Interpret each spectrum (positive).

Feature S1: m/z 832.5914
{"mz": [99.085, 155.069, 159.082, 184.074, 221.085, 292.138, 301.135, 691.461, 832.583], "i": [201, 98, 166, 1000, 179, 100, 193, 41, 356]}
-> phosphatidylcholine; PC 40:7; C48H82NO8P; [M+H]+. Only the total of carbons and double bonds is known. Observed at 11.3 min.

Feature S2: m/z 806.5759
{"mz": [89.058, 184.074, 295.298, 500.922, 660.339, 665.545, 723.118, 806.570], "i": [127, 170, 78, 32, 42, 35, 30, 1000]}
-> Fragments are those of a phosphatidylcholine. Mass fits PC 38:6, C46H80NO8P, as [M+H]+. Only the total of carbons and double bonds is known. Observed at 11.5 min.
Fragment ions: m/z 184.074 C5H15NO4P+ | m/z 295.298 C20H39O+ | m/z 806.570 precursor

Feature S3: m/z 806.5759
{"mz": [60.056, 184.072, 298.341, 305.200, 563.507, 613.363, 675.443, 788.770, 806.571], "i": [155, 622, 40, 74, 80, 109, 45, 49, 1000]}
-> Level 3: PC 38:6 | C46H80NO8P | [M+H]+. Only the total of carbons and double bonds is known. Observed at 11.8 min.
Fragment ions: m/z 184.072 C5H15NO4P+ | m/z 305.200 C18H27NO3+• | m/z 563.507 C39H65NO+• | m/z 806.571 precursor

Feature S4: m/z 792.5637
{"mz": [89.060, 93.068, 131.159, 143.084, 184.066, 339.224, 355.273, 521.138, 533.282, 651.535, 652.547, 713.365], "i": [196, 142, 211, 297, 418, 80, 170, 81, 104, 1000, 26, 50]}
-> [M+H]+ of PE 40:6, C45H78NO8P (rule-based lipid annotation). Sum composition; the individual chains are not resolved. Observed at 12.0 min.
Fragment ions: m/z 143.084 C11H11+ | m/z 651.535 C43H71O4+ (loss of C2H8NO4P)

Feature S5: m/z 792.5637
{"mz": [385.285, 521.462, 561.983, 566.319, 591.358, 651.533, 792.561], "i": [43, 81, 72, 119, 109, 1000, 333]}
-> [M+H]+ of PE 40:6, C45H78NO8P (rule-based lipid annotation). Observed at 12.0 min.
Fragment ions: m/z 385.285 C22H42O3P+ | m/z 651.533 C43H71O4+ (loss of C2H8NO4P) | m/z 792.561 precursor

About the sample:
MS platform: 6560 Q-TOF LC/MS
Study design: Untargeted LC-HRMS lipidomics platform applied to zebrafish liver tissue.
Run type: pooled QC
Data set: Lipidomics of zebrafish liver tissues
Keywords: lipidomics
